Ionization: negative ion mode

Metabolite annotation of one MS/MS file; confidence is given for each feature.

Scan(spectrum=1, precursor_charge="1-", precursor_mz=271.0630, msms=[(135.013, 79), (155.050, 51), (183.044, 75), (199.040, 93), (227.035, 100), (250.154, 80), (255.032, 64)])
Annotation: C15H11O5-; most likely C15H12O5 as [M-H]-. No structure assigned.
Structure candidates for C15H12O5 [M-H]-, most likely first: alternariol monomethyl ether, COc1cc(O)c2c(=O)oc3cc(O)cc(C)c3c2c1 0.40; not listed 0.60
Fragment ions: 155.050: C11H7O-; 183.044: C12H7O2- loss of C3H4O3; 199.040: C12H7O3- loss of C3H4O2; 227.035: C13H7O4- loss of C2H4O

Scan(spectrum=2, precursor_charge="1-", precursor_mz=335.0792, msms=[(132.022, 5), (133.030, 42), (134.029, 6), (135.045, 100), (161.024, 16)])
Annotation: C16H15O8-; most likely C16H16O8 as [M-H]-. No structure assigned. Likely class: Cinnamic acids and derivatives.
Structure candidates for C16H16O8 [M-H]-, most likely first: Dattelic acid, O=C(C=Cc1ccc(O)c(O)c1)OC1CC(C(=O)O)=CC(O)C1O 0.15; 3-Caffeoylquinic acid lactone, O=C(C=Cc1ccc(O)c(O)c1)OC1CC2(O)CC(OC2=O)C1O 0.11; 4-Caffeoyl-1,5-quinide, O=C(C=Cc1ccc(O)c(O)c1)OC1C(O)CC2(O)CC1OC2=O 0.05; O=C(C=Cc1ccc(O)c(O)c1)OC1C(O)CC2CC1(O)C(=O)O2 0.05; O=C(C=Cc1ccc(O)c(O)c1)OC1CC2(O)CC(O)C1OC2=O 0.04; not listed 0.60
Fragment ions: 133.030: C8H5O2-; 135.045: C8H7O2-; 161.024: C9H5O3-

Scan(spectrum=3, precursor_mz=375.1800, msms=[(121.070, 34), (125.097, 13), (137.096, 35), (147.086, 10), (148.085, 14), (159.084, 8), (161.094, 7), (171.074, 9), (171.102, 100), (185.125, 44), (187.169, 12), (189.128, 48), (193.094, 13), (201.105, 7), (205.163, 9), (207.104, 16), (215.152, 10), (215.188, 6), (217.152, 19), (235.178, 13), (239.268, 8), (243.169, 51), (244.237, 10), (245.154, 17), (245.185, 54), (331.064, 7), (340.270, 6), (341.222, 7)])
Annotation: No annotation.

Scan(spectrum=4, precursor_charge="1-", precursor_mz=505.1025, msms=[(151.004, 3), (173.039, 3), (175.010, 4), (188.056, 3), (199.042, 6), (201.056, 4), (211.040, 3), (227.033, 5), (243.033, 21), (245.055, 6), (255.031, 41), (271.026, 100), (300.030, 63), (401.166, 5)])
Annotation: Putatively Quercetin-3-O-glucosyl-6''-acetate (C23H22O13, [M-H]-): CC(=O)OCC1OC(Oc2c(-c3ccc(O)c(O)c3)oc3cc(O)cc(O)c3c2=O)C(O)C(O)C1O No standard was run, so an isomer is possible. Belongs to Phenylpropanoids and polyketides / Flavonoids.

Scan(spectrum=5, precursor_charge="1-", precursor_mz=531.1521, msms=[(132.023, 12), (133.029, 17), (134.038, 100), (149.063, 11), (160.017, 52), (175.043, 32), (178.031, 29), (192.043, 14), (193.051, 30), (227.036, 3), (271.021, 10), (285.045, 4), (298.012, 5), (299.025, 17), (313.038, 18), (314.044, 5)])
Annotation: C26H27O12-; most likely C26H28O12 as [M-H]-. No structure assigned.
Fragment ions: 133.029: C8H5O2-; 134.038: C8H6O2-•; 192.043: C10H8O4-•; 193.051: C10H9O4-; 299.025: C8H11O12-

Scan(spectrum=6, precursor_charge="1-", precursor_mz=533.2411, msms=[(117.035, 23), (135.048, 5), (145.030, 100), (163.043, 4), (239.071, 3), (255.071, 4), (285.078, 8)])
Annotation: C28H37O10-; most likely C28H38O10 as [M-H]-. No structure assigned.
Fragment ions: 117.035: C8H5O-; 145.030: C9H5O2-; 255.071: C8H15O9-; 285.078: C16H13O5-

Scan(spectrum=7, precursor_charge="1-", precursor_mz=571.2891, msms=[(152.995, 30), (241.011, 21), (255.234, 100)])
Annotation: Level 3: LPI 16:0 | C25H49O12P | [M-H]-. The spectrum gives chain length, not branching or attachment site.
Fragment ions: 152.995: C3H6O5P-; 241.011: C6H10O8P-; 255.234: C16H31O2-

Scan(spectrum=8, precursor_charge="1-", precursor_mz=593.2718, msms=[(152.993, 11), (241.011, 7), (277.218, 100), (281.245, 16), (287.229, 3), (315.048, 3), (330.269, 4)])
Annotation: [M-H]- of LPI 18:3, C27H47O12P (rule-based lipid annotation).
Fragment ions: 241.011: C6H10O8P-; 277.218: C18H29O2-

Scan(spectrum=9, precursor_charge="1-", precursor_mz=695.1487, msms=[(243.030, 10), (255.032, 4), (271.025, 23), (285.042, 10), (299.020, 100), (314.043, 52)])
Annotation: C30H31O19-; most likely C30H32O19 as [M-H]-. No structure assigned. Likely class: Flavonoids.
Fragment ions: 243.030: C13H7O5-; 285.042: C15H9O6-; 314.043: C16H10O7-•

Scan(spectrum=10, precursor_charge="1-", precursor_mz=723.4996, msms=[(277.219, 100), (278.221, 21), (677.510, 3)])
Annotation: Lipid PA 38:4 (C41H73O8P, [M-H]-); chains and positions are not fixed.
Fragment ions: 277.219: C18H29O2-

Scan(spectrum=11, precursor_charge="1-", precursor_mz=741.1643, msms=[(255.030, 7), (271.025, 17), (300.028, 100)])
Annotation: C35H33O18-; most likely C35H34O18 as [M-H]-. No structure assigned. Likely class: Flavonoids.
Fragment ions: 300.028: C15H8O7-•

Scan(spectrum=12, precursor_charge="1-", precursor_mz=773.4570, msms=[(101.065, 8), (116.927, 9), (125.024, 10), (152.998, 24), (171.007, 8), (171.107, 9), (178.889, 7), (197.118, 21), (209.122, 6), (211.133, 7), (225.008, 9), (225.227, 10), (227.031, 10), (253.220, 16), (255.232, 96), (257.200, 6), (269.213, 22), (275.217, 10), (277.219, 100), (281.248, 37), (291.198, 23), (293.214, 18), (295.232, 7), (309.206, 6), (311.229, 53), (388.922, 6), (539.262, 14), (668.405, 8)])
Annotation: Lipid: SQDG 31:3 (C40H70O12S, [M-H]-).
Fragment ions: 125.024: C6H5O3-; 197.118: C11H17O3-; 209.122: C9H21O3S-; 211.133: C12H19O3-; 225.008: C6H9O7S-; 255.232: C16H31O2-; 269.213: C16H29O3-; 277.219: C15H33O2S-; 281.248: C18H33O2-; 291.198: C18H27O3-; 309.206: C18H29O4-

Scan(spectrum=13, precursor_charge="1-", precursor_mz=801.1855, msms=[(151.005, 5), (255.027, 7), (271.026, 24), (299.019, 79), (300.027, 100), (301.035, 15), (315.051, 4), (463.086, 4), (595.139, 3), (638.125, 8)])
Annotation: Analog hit: Linocinamarin | O=c1c(OC2OC(CO)C(O)C(O)C2O)c(-c2ccc(O)cc2)oc2c(OC3OC(CO)C(O)C(O)C3O)c(O)cc(O)c12 | [M-H]- | delta +176.0473 | +C10H8O3. Formula C37H38O20, [M-H]-. The link is tentative.
Fragment ions: 300.027: C15H8O7-•; 301.035: C15H9O7-; 315.051: C16H11O7-; 463.086: C21H19O12-
